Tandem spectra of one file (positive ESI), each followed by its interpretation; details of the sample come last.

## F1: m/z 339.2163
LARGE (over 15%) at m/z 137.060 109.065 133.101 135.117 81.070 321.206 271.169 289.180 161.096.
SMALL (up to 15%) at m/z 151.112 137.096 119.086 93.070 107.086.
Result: Composition C19H31O5+; not identified further. Confidence 1.00. RT = 4.9 min.
Annotated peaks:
- 321.206 = C19H29O4+ loss of H2O
- 289.180 = C18H25O3+ loss of CH6O2
- 271.169 = C18H23O2+ loss of CH8O3
- 161.096 = C11H13O+
- 151.112 = C10H15O+
- 137.096 = C9H13O+
- 137.060 = C8H9O2+
- 135.117 = C10H15+
- 119.086 = C9H11+
- 109.065 = C7H9O+
- 107.086 = C8H11+
- 93.070 = C7H9+
- 81.070 = C6H9+

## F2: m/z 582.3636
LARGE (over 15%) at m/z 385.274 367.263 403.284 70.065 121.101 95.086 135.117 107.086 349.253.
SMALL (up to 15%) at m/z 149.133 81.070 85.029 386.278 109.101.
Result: Composition C31H52NO9+; not identified further. Confidence 0.94. RT = 4.9 min.
Annotated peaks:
- 403.284 = C25H39O4+
- 385.274 = C25H37O3+
- 149.133 = C11H17+
- 135.117 = C10H15+
- 109.101 = C8H13+
- 107.086 = C8H11+
- 95.086 = C7H11+
- 85.029 = C4H5O2+
- 81.070 = C6H9+

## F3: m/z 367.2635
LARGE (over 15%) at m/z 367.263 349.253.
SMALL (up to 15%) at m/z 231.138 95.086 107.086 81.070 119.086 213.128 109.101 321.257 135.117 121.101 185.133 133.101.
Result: Composition C25H35O2+; not identified further. Class: Prenol lipids. Confidence 1.00. Possibly an in-source product of F2. RT = 4.9 min.
Annotated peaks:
- 367.263 = precursor
- 349.253 = C25H33O+ loss of H2O
- 321.257 = C24H33+ loss of CH2O2
- 231.138 = C15H19O2+
- 213.128 = C15H17O+
- 185.133 = C14H17+
- 135.117 = C10H15+
- 119.086 = C9H11+
- 109.101 = C8H13+
- 107.086 = C8H11+
- 95.086 = C7H11+
- 81.070 = C6H9+

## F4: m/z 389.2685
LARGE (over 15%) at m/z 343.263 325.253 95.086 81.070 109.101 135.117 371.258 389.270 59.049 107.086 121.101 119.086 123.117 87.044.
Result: Composition C24H37O4+; not identified further. Confidence 0.99. RT = 5.0 min.
Annotated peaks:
- 389.270 = precursor
- 371.258 = C24H35O3+ loss of H2O
- 343.263 = C23H35O2+ loss of CH2O2
- 325.253 = C23H33O+ loss of CH2O2 + H2O
- 135.117 = C10H15+
- 119.086 = C9H11+
- 109.101 = C8H13+
- 107.086 = C8H11+
- 95.086 = C7H11+
- 87.044 = C4H7O2+
- 81.070 = C6H9+
- 59.049 = C3H7O+

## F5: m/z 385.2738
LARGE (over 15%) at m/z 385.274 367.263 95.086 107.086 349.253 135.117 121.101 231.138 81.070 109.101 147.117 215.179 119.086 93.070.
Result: Composition C25H37O3+; not identified further. Confidence 1.00. RT = 5.0 min.
Annotated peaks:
- 385.274 = precursor
- 367.263 = C25H35O2+ loss of H2O
- 349.253 = C25H33O+ loss of 2 H2O
- 231.138 = C15H19O2+
- 215.179 = C16H23+
- 147.117 = C11H15+
- 135.117 = C10H15+
- 119.086 = C9H11+
- 109.101 = C8H13+
- 107.086 = C8H11+
- 95.086 = C7H11+
- 93.070 = C7H9+
- 81.070 = C6H9+

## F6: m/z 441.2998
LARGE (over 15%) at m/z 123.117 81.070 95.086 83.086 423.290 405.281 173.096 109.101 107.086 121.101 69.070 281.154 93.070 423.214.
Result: Best ion formula, uncertain: C28H41O4+. Confidence 0.90. RT = 5.0 min.
Annotated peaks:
- 423.290 = C28H39O3+ loss of H2O
- 281.154 = C19H21O2+
- 173.096 = C12H13O+
- 109.101 = C8H13+
- 107.086 = C8H11+
- 95.086 = C7H11+
- 93.070 = C7H9+
- 83.086 = C6H11+
- 81.070 = C6H9+
- 69.070 = C5H9+

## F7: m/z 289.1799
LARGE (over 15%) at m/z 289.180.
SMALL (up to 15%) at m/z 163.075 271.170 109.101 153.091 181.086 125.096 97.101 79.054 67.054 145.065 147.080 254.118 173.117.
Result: Composition C18H25O3+; not identified further. Confidence 1.00. RT = 5.0 min.
Annotated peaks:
- 289.180 = precursor
- 271.170 = C18H23O2+ loss of H2O
- 181.086 = C10H13O3+
- 173.117 = C9H17O3+
- 163.075 = C10H11O2+
- 153.091 = C9H13O2+
- 147.080 = C10H11O+
- 145.065 = C10H9O+
- 125.096 = C8H13O+
- 109.101 = C8H13+
- 97.101 = C7H13+
- 79.054 = C6H7+
- 67.054 = C5H7+

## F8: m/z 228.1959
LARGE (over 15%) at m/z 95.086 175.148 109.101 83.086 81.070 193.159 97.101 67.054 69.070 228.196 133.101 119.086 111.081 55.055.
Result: Composition C13H26NO2+; not identified further. Confidence 1.00. RT = 5.0 min.
Annotated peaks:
- 228.196 = precursor
- 193.159 = C13H21O+ loss of H2O + NH3
- 175.148 = C13H19+ loss of 2 H2O + NH3
- 119.086 = C9H11+
- 111.081 = C7H11O+
- 109.101 = C8H13+
- 97.101 = C7H13+
- 95.086 = C7H11+
- 83.086 = C6H11+
- 81.070 = C6H9+
- 69.070 = C5H9+
- 67.054 = C5H7+
- 55.055 = C4H7+

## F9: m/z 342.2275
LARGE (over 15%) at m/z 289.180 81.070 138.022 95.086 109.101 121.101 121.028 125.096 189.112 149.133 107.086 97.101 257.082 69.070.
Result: Likely formula C18H28O5 ([M+NH4]+, ion C18H32NO5+). Confidence 0.98. RT = 5.0 min.
Annotated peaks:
- 289.180 = C18H25O3+ loss of 2 H2O + NH3
- 189.112 = C9H17O4+
- 149.133 = C11H17+
- 125.096 = C8H13O+
- 121.028 = C7H5O2+
- 109.101 = C8H13+
- 107.086 = C8H11+
- 97.101 = C7H13+
- 95.086 = C7H11+
- 81.070 = C6H9+
- 69.070 = C5H9+

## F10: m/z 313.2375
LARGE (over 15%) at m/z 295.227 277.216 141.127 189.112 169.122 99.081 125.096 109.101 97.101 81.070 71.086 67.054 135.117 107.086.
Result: Composition C18H33O4+; not identified further. Confidence 1.00. RT = 5.0 min.
Annotated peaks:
- 295.227 = C18H31O3+ loss of H2O
- 277.216 = C18H29O2+ loss of 2 H2O
- 189.112 = C9H17O4+
- 169.122 = C10H17O2+
- 141.127 = C9H17O+
- 135.117 = C10H15+
- 125.096 = C8H13O+
- 109.101 = C8H13+
- 107.086 = C8H11+
- 99.081 = C6H11O+
- 97.101 = C7H13+
- 81.070 = C6H9+
- 71.086 = C5H11+
- 67.054 = C5H7+

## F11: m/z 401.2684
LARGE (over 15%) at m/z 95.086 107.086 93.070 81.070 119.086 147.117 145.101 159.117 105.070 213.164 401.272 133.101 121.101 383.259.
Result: Unknown. RT = 4.9 min

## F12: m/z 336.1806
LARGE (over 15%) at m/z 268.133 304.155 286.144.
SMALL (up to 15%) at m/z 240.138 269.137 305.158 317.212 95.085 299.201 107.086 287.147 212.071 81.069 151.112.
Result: Likely formula C18H25NO5 ([M+H]+, ion C18H26NO5+). Confidence 0.96. RT = 5.0 min.
Annotated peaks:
- 304.155 = C17H22NO4+ loss of CH4O
- 286.144 = C17H20NO3+ loss of CH6O2
- 268.133 = C17H18NO2+ loss of CH8O3
- 240.138 = C16H18NO+ loss of C2H8O4
- 107.086 = C8H11+
Candidates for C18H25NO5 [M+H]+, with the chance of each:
- 0.29 COc1c2c(nc3occc13)C(CCC(C)(C)O)(OC)C(O)CC2
- 0.71 something else

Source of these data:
Organism: Alternaria
MS platform: Q Exactive
Preparation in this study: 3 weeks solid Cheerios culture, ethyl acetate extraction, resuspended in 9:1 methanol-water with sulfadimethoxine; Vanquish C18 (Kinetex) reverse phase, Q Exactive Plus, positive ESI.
Material: fungal culture extract
Method: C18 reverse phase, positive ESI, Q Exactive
Extract: ethyl acetate
Time: 3 weeks
Study: Chemical and Genetic Fungal Diversity
Tags: LCMS, ALTERNARIA
MassIVE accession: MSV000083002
